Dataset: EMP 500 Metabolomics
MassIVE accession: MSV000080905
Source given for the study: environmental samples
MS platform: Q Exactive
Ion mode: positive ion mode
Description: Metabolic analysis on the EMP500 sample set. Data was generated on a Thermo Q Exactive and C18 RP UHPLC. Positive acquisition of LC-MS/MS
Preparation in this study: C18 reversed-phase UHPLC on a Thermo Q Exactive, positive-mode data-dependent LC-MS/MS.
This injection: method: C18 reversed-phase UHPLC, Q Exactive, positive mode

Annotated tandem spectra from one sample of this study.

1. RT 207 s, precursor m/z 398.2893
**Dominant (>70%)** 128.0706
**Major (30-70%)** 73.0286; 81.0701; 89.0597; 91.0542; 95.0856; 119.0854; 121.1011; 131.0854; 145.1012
Ion formula C22H40NO5+; adduct and structure open. Confidence 1.00.
Peaks: m/z 73.0286 C3H5O2+ | m/z 81.0701 C6H9+ | m/z 91.0542 C7H7+ | m/z 95.0856 C7H11+ | m/z 119.0854 C9H11+ | m/z 121.1011 C9H13+ | m/z 131.0854 C10H11+ | m/z 145.1012 C11H13+

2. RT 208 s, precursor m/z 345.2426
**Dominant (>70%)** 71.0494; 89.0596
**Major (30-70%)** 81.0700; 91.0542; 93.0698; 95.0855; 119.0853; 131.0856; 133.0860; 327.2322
Ion formula C22H33O3+; adduct and structure open. Confidence 1.00.
Peaks: m/z 71.0494 C4H7O+ | m/z 81.0700 C6H9+ | m/z 91.0542 C7H7+ | m/z 93.0698 C7H9+ | m/z 95.0855 C7H11+ | m/z 119.0853 C9H11+ | m/z 131.0856 C10H11+ | m/z 327.2322 C22H31O2+

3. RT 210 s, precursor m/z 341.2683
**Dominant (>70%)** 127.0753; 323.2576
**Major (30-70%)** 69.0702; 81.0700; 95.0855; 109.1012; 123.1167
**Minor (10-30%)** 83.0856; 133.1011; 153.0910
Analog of Nephromopsic acid (CCCCCCCCCCCCCC1OC(=O)C(C)C1C(=O)O); mass difference +14.0157, +CH2. Ion C20H37O4+, neutral C20H36O4. Treat the relationship as a lead only.
Peaks: m/z 69.0702 C5H9+ | m/z 81.0700 C6H9+ | m/z 83.0856 C6H11+ | m/z 95.0855 C7H11+ | m/z 109.1012 C8H13+ | m/z 123.1167 C9H15+ | m/z 133.1011 C10H13+ | m/z 323.2576 C20H35O3+

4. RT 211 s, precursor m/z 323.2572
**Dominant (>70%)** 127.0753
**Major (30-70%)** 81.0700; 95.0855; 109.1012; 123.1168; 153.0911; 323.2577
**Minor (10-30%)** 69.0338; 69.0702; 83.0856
Ion formula C20H35O3+; adduct and structure open. Confidence 0.97. Co-elutes with 3, which gives this ion as a fragment: possibly formed in the source.
Peaks: m/z 69.0338 C4H5O+ | m/z 69.0702 C5H9+ | m/z 81.0700 C6H9+ | m/z 83.0856 C6H11+ | m/z 95.0855 C7H11+ | m/z 109.1012 C8H13+ | m/z 123.1168 C9H15+ | m/z 127.0753 C7H11O2+ | m/z 153.0911 C9H13O2+ | m/z 323.2577 C20H35O3+ precursor

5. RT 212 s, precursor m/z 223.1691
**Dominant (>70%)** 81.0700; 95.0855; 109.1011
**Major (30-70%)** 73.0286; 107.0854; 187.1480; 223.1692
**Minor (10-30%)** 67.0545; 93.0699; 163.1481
Ion formula C14H23O2+; adduct and structure open. Confidence 1.00.
Peaks: m/z 67.0545 C5H7+ | m/z 73.0286 C3H5O2+ | m/z 81.0700 C6H9+ | m/z 93.0699 C7H9+ | m/z 95.0855 C7H11+ | m/z 107.0854 C8H11+ | m/z 109.1011 C8H13+ | m/z 163.1481 C12H19+ | m/z 187.1480 C14H19+ | m/z 223.1692 C14H23O2+ precursor

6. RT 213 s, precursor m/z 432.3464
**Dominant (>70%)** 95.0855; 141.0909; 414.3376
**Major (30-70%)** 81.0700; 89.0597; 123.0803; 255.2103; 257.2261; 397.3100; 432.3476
Ion formula C27H46NO3+; adduct and structure open. Likely class: Steroids and steroid derivatives. Confidence 0.98.
Peaks: m/z 81.0700 C6H9+ | m/z 95.0855 C7H11+ | m/z 123.0803 C8H11O+ | m/z 141.0909 C8H13O2+ | m/z 255.2103 C19H27+ | m/z 257.2261 C19H29+ | m/z 397.3100 C27H41O2+ | m/z 414.3376 C27H44NO2+ | m/z 432.3476 C27H46NO3+ precursor

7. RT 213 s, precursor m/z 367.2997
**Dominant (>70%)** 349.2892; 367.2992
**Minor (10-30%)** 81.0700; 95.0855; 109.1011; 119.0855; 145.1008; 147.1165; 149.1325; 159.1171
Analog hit: Lithocholic acid | CC(CCC(=O)O)C1CCC2C3CCC4CC(O)CCC4(C)C3CCC12C | [M+H-2H2O]+ | delta +26.0157 | +C2H2. That gives C26H39O+. Likely change: C2H2 more (two carbons and a double bond). The formula is firmer than the structure.
Peaks: m/z 81.0700 C6H9+ | m/z 95.0855 C7H11+ | m/z 109.1011 C8H13+ | m/z 119.0855 C9H11+ | m/z 145.1008 C11H13+ | m/z 147.1165 C11H15+ | m/z 149.1325 C11H17+ | m/z 159.1171 C12H15+ | m/z 349.2892 C26H37+ | m/z 367.2992 C26H39O+ precursor

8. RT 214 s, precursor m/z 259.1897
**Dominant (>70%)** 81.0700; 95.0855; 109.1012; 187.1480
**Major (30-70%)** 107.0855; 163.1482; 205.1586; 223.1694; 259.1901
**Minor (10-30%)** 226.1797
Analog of 8-hydroxy-8-(3-octyloxiran-2-yl)octanoic acid (CCCCCCCCC1OC1C(O)CCCCCCC(=O)O); mass difference -56.0626, -C4H8. That gives C14H26O4 ([M+H]+). The link is tentative.
Peaks: m/z 81.0700 C6H9+ | m/z 95.0855 C7H11+ | m/z 107.0855 C8H11+ | m/z 109.1012 C8H13+ | m/z 187.1480 C14H19+ | m/z 205.1586 C14H21O+ | m/z 223.1694 C14H23O2+ | m/z 259.1901 C14H27O4+ precursor

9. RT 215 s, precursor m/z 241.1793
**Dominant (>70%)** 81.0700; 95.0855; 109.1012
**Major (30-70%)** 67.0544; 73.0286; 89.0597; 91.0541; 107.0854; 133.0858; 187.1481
Ion formula C14H25O3+; adduct and structure open. Confidence 0.99.
Peaks: m/z 67.0544 C5H7+ | m/z 73.0286 C3H5O2+ | m/z 81.0700 C6H9+ | m/z 91.0541 C7H7+ | m/z 95.0855 C7H11+ | m/z 107.0854 C8H11+ | m/z 109.1012 C8H13+ | m/z 187.1481 C14H19+

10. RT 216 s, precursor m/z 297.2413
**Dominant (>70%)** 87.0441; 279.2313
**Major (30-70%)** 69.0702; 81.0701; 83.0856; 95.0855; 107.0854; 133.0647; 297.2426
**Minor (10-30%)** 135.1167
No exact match. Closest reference: FA 18:1 ([M+H-H2O]+ 265.2526), shifted by +31.9898 (+O2). That gives C18H33O3+. The scaffold is a hypothesis.
Peaks: m/z 69.0702 C5H9+ | m/z 81.0701 C6H9+ | m/z 83.0856 C6H11+ | m/z 87.0441 C4H7O2+ | m/z 95.0855 C7H11+ | m/z 107.0854 C8H11+ | m/z 135.1167 C10H15+ | m/z 279.2313 C18H31O2+ | m/z 297.2426 C18H33O3+ precursor

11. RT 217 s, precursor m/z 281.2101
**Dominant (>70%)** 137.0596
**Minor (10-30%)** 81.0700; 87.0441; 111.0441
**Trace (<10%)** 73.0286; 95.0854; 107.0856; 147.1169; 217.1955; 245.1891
Ion formula C17H29O3+; adduct and structure open. Confidence 0.99.
Peaks: m/z 73.0286 C3H5O2+ | m/z 81.0700 C6H9+ | m/z 87.0441 C4H7O2+ | m/z 95.0854 C7H11+ | m/z 107.0856 C8H11+ | m/z 111.0441 C6H7O2+ | m/z 137.0596 C8H9O2+ | m/z 147.1169 C11H15+ | m/z 217.1955 C16H25+ | m/z 245.1891 C17H25O+

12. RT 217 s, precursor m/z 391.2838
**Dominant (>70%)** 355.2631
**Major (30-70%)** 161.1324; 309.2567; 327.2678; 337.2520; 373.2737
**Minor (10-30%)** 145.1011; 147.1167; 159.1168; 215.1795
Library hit: 12-Ketolithocholic acid; C24H38O4; [M+H]+; CC(CCC(=O)O)C1CCC2C3CCC4CC(O)CCC4(C)C3CC(=O)C12C. Compound class: Lipids and lipid-like molecules > Steroids and steroid derivatives.
Peaks: m/z 145.1011 C11H13+ | m/z 147.1167 C11H15+ | m/z 159.1168 C12H15+ | m/z 161.1324 C12H17+ | m/z 215.1795 C16H23+ | m/z 309.2567 C23H33+ | m/z 327.2678 C23H35O+ | m/z 337.2520 C24H33O+ | m/z 355.2631 C24H35O2+ | m/z 373.2737 C24H37O3+

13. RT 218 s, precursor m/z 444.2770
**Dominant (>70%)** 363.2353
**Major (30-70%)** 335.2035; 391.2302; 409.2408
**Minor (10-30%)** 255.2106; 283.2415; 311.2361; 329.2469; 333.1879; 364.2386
Likely formula C23H38O5S ([M+NH4]+, ion C23H42NO5S+). Confidence 0.98.
Peaks: m/z 283.2415 C21H31+ | m/z 311.2361 C22H31O+ | m/z 329.2469 C22H33O2+ | m/z 333.1879 C20H29O2S+ | m/z 335.2035 C20H31O2S+ | m/z 363.2353 C22H35O2S+ | m/z 391.2302 C23H35O3S+ | m/z 409.2408 C23H37O4S+

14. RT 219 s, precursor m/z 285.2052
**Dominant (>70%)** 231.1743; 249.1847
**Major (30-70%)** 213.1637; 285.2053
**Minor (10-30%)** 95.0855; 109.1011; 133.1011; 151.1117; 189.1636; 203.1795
Ion formula C16H29O4+; adduct and structure open. Confidence 1.00.
Peaks: m/z 95.0855 C7H11+ | m/z 109.1011 C8H13+ | m/z 133.1011 C10H13+ | m/z 151.1117 C10H15O+ | m/z 189.1636 C14H21+ | m/z 203.1795 C15H23+ | m/z 213.1637 C16H21+ | m/z 231.1743 C16H23O+ | m/z 249.1847 C16H25O2+ | m/z 285.2053 C16H29O4+ precursor

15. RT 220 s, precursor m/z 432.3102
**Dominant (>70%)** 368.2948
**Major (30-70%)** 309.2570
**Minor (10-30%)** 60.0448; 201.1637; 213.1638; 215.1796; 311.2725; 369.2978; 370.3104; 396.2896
Ion formula C26H42NO4+; adduct and structure open. Likely class: Steroids and steroid derivatives. Confidence 0.99.
Peaks: m/z 60.0448 C2H6NO+ | m/z 201.1637 C15H21+ | m/z 213.1638 C16H21+ | m/z 215.1796 C16H23+ | m/z 309.2570 C23H33+ | m/z 311.2725 C23H35+ | m/z 368.2948 C25H38NO+ | m/z 370.3104 C25H40NO+ | m/z 396.2896 C26H38NO2+

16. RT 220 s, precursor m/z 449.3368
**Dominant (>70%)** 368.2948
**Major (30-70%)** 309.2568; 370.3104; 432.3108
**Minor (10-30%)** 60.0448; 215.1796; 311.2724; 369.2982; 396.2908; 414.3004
Ion formula C26H45N2O4+; adduct and structure open. Confidence 0.94.
Peaks: m/z 60.0448 C2H6NO+ | m/z 215.1796 C16H23+ | m/z 309.2568 C23H33+ | m/z 311.2724 C23H35+ | m/z 368.2948 C25H38NO+ | m/z 370.3104 C25H40NO+ | m/z 396.2908 C26H38NO2+ | m/z 414.3004 C26H40NO3+ | m/z 432.3108 C26H42NO4+

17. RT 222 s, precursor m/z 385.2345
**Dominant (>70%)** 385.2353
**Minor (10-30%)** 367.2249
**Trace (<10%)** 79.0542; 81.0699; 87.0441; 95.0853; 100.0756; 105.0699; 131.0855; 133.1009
Likely formula C22H34O4 ([M+Na]+, ion C22H34NaO4+). Confidence 0.91.
Peaks: m/z 79.0542 C6H7+ | m/z 81.0699 C6H9+ | m/z 87.0441 C4H7O2+ | m/z 95.0853 C7H11+ | m/z 105.0699 C8H9+ | m/z 131.0855 C10H11+ | m/z 133.1009 C10H13+ | m/z 367.2249 C22H32NaO3+ | m/z 385.2353 C22H34NaO4+ precursor

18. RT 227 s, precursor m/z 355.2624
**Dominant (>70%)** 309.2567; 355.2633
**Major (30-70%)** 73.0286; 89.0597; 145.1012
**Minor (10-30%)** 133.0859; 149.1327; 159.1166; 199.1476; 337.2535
Ion formula C24H35O2+; adduct and structure open. Likely class: Steroids and steroid derivatives. Confidence 1.00.
Peaks: m/z 73.0286 C3H5O2+ | m/z 145.1012 C11H13+ | m/z 149.1327 C11H17+ | m/z 159.1166 C12H15+ | m/z 199.1476 C15H19+ | m/z 309.2567 C23H33+ | m/z 337.2535 C24H33O+ | m/z 355.2633 C24H35O2+ precursor
Candidates, with the chance of each: Apocholic acid, CC(CCC(=O)O)C1CCC2=C3CCC4CC(O)CCC4(C)C3CC(O)C21C as [M+H-2H2O]+ (0.13) | CC(C=CC(=O)O)C1CCC2C3CCC4CCCCC4(C)C3CC(=O)C12C as [M+H-H2O]+ (0.04) | other (0.83)

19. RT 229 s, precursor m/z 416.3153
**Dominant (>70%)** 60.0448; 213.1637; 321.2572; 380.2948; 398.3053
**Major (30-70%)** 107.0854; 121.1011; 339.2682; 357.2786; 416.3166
Level 3: related to the [M+H-H2O]+ ion of Val-HDCA, CC(C)C(NC(=O)CCC(C)C1CCC2C3CC(O)C4CC(O)CCC4(C)C3CCC12C)C(=O)O, with -C3H6O (-58.0419 Da). Ion formula C26H42NO3+. The link is tentative.
Peaks: m/z 60.0448 C2H6NO+ | m/z 107.0854 C8H11+ | m/z 121.1011 C9H13+ | m/z 213.1637 C16H21+ | m/z 321.2572 C24H33+ | m/z 339.2682 C24H35O+ | m/z 398.3053 C26H40NO2+ | m/z 416.3166 C26H42NO3+ precursor

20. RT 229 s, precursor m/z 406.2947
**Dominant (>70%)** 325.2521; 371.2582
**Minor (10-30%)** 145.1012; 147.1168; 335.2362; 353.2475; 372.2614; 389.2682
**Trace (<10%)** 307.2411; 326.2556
Ion formula C24H40NO4+; adduct and structure open. Likely class: Steroids and steroid derivatives. Confidence 1.00.
Peaks: m/z 145.1012 C11H13+ | m/z 147.1168 C11H15+ | m/z 307.2411 C23H31+ | m/z 325.2521 C23H33O+ | m/z 335.2362 C24H31O+ | m/z 353.2475 C24H33O2+ | m/z 371.2582 C24H35O3+ | m/z 389.2682 C24H37O4+

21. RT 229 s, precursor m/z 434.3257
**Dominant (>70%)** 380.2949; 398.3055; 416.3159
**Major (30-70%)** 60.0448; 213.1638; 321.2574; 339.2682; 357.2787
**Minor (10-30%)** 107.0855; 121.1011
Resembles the [M+H]+ spectrum of Ser-DCA (CC(CCC(=O)NC(CO)C(=O)O)C1CCC2C3CCC4CC(O)CCC4(C)C3CC(O)C12C, m/z 480.3320); the precursor differs by -CH2O2. Ion C26H44NO4+, neutral C26H43NO4. The link is tentative.
Peaks: m/z 60.0448 C2H6NO+ | m/z 107.0855 C8H11+ | m/z 121.1011 C9H13+ | m/z 213.1638 C16H21+ | m/z 321.2574 C24H33+ | m/z 339.2682 C24H35O+ | m/z 380.2949 C26H38NO+ | m/z 398.3055 C26H40NO2+ | m/z 416.3159 C26H42NO3+

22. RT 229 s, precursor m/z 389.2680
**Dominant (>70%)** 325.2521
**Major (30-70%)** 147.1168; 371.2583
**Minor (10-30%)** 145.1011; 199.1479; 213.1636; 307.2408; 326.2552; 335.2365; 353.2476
Ion formula C24H37O4+; adduct and structure open. Likely class: Steroids and steroid derivatives. Confidence 1.00.
Peaks: m/z 145.1011 C11H13+ | m/z 147.1168 C11H15+ | m/z 199.1479 C15H19+ | m/z 213.1636 C16H21+ | m/z 307.2408 C23H31+ | m/z 325.2521 C23H33O+ | m/z 335.2365 C24H31O+ | m/z 353.2476 C24H33O2+ | m/z 371.2583 C24H35O3+

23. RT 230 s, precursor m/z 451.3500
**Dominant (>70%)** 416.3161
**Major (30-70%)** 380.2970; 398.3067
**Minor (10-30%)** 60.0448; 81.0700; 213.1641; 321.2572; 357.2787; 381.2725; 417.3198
Likely formula C26H43NO4 ([M+NH4]+, ion C26H47N2O4+). Likely class: Steroids and steroid derivatives. Confidence 0.76.
Peaks: m/z 60.0448 C2H6NO+ | m/z 81.0700 C6H9+ | m/z 213.1641 C16H21+ | m/z 321.2572 C24H33+ | m/z 357.2787 C24H37O2+ | m/z 380.2970 C26H38NO+ | m/z 381.2725 C21H37N2O4+ | m/z 398.3067 C26H40NO2+ | m/z 416.3161 C26H42NO3+

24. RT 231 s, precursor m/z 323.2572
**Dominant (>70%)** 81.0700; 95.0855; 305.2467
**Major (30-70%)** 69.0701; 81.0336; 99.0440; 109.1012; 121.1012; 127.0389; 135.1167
Likely formula C20H34O3 ([M+H]+, ion C20H35O3+). Confidence 0.81.
Peaks: m/z 69.0701 C5H9+ | m/z 81.0336 C5H5O+ | m/z 81.0700 C6H9+ | m/z 95.0855 C7H11+ | m/z 99.0440 C5H7O2+ | m/z 109.1012 C8H13+ | m/z 121.1012 C9H13+ | m/z 127.0389 C6H7O3+ | m/z 135.1167 C10H15+ | m/z 305.2467 C20H33O2+
Candidates for C20H34O3 [M+H]+, with the chance of each: CCCc1oc(CCCCCCCCCCC(=O)O)c(C)c1C (0.19) | CCCCCc1oc(CCCCCCCCC(=O)O)c(C)c1C (0.10) | other (0.71)

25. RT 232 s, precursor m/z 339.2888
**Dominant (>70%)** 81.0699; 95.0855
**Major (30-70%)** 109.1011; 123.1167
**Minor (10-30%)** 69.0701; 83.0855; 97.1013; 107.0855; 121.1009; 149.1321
Ion formula C21H39O3+; adduct and structure open. Likely class: Glycerolipids. Confidence 1.00.
Peaks: m/z 69.0701 C5H9+ | m/z 81.0699 C6H9+ | m/z 83.0855 C6H11+ | m/z 95.0855 C7H11+ | m/z 97.1013 C7H13+ | m/z 107.0855 C8H11+ | m/z 109.1011 C8H13+ | m/z 121.1009 C9H13+ | m/z 123.1167 C9H15+ | m/z 149.1321 C11H17+

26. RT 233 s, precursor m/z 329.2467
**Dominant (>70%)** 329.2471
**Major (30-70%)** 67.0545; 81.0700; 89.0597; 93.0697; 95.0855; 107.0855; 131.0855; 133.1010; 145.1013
Ion formula C22H33O2+; adduct and structure open. Confidence 1.00.
Peaks: m/z 67.0545 C5H7+ | m/z 81.0700 C6H9+ | m/z 93.0697 C7H9+ | m/z 95.0855 C7H11+ | m/z 107.0855 C8H11+ | m/z 131.0855 C10H11+ | m/z 133.1010 C10H13+ | m/z 145.1013 C11H13+ | m/z 329.2471 C22H33O2+ precursor

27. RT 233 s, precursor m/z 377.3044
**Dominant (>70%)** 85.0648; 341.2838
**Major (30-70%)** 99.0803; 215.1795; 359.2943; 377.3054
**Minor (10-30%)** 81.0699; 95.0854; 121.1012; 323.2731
Ion formula C24H41O3+; adduct and structure open. Likely class: Steroids and steroid derivatives. Confidence 1.00.
Peaks: m/z 81.0699 C6H9+ | m/z 85.0648 C5H9O+ | m/z 95.0854 C7H11+ | m/z 99.0803 C6H11O+ | m/z 121.1012 C9H13+ | m/z 215.1795 C16H23+ | m/z 323.2731 C24H35+ | m/z 341.2838 C24H37O+ | m/z 359.2943 C24H39O2+ | m/z 377.3054 C24H41O3+ precursor

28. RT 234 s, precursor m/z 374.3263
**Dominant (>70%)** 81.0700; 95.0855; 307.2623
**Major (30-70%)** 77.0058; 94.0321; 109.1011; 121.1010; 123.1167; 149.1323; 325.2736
Likely formula C21H40O4 ([M+NH4]+, ion C21H44NO4+). Confidence 0.99.
Peaks: m/z 81.0700 C6H9+ | m/z 95.0855 C7H11+ | m/z 109.1011 C8H13+ | m/z 121.1010 C9H13+ | m/z 123.1167 C9H15+ | m/z 149.1323 C11H17+ | m/z 307.2623 C20H35O2+ | m/z 325.2736 C20H37O3+

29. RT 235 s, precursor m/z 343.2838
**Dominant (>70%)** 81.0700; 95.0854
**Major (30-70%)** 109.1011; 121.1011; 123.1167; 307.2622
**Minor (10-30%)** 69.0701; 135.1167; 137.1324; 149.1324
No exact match. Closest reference: FA 20:2 ([M+H]+ 309.2788), shifted by +34.0055 (+H2O2). Formula C20H38O4, [M+H]+. Suggests two hydroxyls across a double bond. The scaffold is a hypothesis.
Peaks: m/z 81.0700 C6H9+ | m/z 95.0854 C7H11+ | m/z 109.1011 C8H13+ | m/z 121.1011 C9H13+ | m/z 123.1167 C9H15+ | m/z 135.1167 C10H15+ | m/z 137.1324 C10H17+ | m/z 149.1324 C11H17+ | m/z 307.2622 C20H35O2+

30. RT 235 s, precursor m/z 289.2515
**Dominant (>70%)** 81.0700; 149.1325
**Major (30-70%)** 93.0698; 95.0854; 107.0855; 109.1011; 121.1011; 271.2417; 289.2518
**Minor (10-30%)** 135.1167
Ion formula C20H33O+; adduct and structure open. Confidence 1.00.
Peaks: m/z 81.0700 C6H9+ | m/z 93.0698 C7H9+ | m/z 95.0854 C7H11+ | m/z 107.0855 C8H11+ | m/z 109.1011 C8H13+ | m/z 121.1011 C9H13+ | m/z 135.1167 C10H15+ | m/z 149.1325 C11H17+ | m/z 271.2417 C20H31+ | m/z 289.2518 C20H33O+ precursor

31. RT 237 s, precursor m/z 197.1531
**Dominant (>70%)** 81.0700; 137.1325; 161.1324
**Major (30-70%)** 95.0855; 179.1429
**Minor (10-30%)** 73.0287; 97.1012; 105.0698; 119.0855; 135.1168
Ion formula C12H21O2+; adduct and structure open. Confidence 1.00.
Peaks: m/z 73.0287 C3H5O2+ | m/z 81.0700 C6H9+ | m/z 95.0855 C7H11+ | m/z 97.1012 C7H13+ | m/z 105.0698 C8H9+ | m/z 119.0855 C9H11+ | m/z 135.1168 C10H15+ | m/z 137.1325 C10H17+ | m/z 161.1324 C12H17+ | m/z 179.1429 C12H19O+

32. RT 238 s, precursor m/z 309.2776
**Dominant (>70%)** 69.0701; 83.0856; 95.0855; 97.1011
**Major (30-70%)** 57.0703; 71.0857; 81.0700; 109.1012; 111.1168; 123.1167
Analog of FA 18:2; mass difference +28.0313, +C2H4. Likely C20H36O2, observed as [M+H]+. Probably C2H4 more (chain two carbons longer, or two methyls); the site is not known. The formula is firmer than the structure.
Peaks: m/z 57.0703 C4H9+ | m/z 69.0701 C5H9+ | m/z 71.0857 C5H11+ | m/z 81.0700 C6H9+ | m/z 83.0856 C6H11+ | m/z 95.0855 C7H11+ | m/z 97.1011 C7H13+ | m/z 109.1012 C8H13+ | m/z 111.1168 C8H15+ | m/z 123.1167 C9H15+

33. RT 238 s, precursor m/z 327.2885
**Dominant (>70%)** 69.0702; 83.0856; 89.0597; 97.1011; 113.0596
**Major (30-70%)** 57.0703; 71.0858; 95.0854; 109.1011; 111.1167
Ion formula C20H39O3+; adduct and structure open. Confidence 0.99.
Peaks: m/z 57.0703 C4H9+ | m/z 69.0702 C5H9+ | m/z 71.0858 C5H11+ | m/z 83.0856 C6H11+ | m/z 95.0854 C7H11+ | m/z 97.1011 C7H13+ | m/z 109.1011 C8H13+ | m/z 111.1167 C8H15+ | m/z 113.0596 C6H9O2+

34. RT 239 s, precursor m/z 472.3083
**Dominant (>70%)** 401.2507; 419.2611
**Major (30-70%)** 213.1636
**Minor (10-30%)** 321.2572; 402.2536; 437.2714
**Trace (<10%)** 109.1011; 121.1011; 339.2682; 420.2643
Likely formula C25H42O5S ([M+NH4]+, ion C25H46NO5S+). Likely class: Steroids and steroid derivatives. Confidence 0.91.
Peaks: m/z 109.1011 C8H13+ | m/z 121.1011 C9H13+ | m/z 213.1636 C16H21+ | m/z 321.2572 C24H33+ | m/z 339.2682 C24H35O+ | m/z 401.2507 C25H37O2S+ | m/z 419.2611 C25H39O3S+ | m/z 437.2714 C25H41O4S+

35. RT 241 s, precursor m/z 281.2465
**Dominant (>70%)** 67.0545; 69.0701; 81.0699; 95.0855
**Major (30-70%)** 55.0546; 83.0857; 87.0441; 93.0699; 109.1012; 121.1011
C18H32O2, [M+H]+: FA 18:2 or an isomer (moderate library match). Class: fatty acid.
Peaks: m/z 55.0546 C4H7+ | m/z 67.0545 C5H7+ | m/z 69.0701 C5H9+ | m/z 81.0699 C6H9+ | m/z 83.0857 C6H11+ | m/z 93.0699 C7H9+ | m/z 95.0855 C7H11+ | m/z 109.1012 C8H13+ | m/z 121.1011 C9H13+

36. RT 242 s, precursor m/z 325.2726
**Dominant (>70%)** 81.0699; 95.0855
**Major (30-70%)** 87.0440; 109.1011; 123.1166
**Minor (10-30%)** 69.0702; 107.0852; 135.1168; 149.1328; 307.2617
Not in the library, but it fragments like FA 20:2 offset by +15.9949 = +O. That gives C20H36O3 ([M+H]+). Most simply an extra oxygen (hydroxylated or oxidized form), position undetermined. The formula is firmer than the structure.
Peaks: m/z 81.0699 C6H9+ | m/z 95.0855 C7H11+ | m/z 107.0852 C8H11+ | m/z 109.1011 C8H13+ | m/z 123.1166 C9H15+ | m/z 135.1168 C10H15+ | m/z 149.1328 C11H17+ | m/z 307.2617 C20H35O2+

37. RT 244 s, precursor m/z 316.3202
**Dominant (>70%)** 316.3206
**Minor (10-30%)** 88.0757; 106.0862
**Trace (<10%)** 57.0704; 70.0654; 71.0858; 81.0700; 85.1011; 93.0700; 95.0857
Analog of 2,2'-(Tetradecylimino)diethanol (CCCCCCCCCCCCCCN(CCO)CCO); mass difference +14.0157, +CH2. Likely C19H41NO2, observed as [M+H]+. The scaffold is a hypothesis.
Peaks: m/z 57.0704 C4H9+ | m/z 70.0654 C4H8N+ | m/z 71.0858 C5H11+ | m/z 85.1011 C6H13+ | m/z 88.0757 C4H10NO+ | m/z 106.0862 C4H12NO2+ | m/z 316.3206 C19H42NO2+ precursor

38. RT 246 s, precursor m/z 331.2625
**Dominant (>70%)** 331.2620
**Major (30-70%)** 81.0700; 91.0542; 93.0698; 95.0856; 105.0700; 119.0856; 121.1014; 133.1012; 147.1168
Ion formula C22H35O2+; adduct and structure open. Confidence 1.00.
Peaks: m/z 81.0700 C6H9+ | m/z 91.0542 C7H7+ | m/z 93.0698 C7H9+ | m/z 95.0856 C7H11+ | m/z 105.0700 C8H9+ | m/z 119.0856 C9H11+ | m/z 121.1014 C9H13+ | m/z 133.1012 C10H13+ | m/z 147.1168 C11H15+ | m/z 331.2620 C22H35O2+ precursor
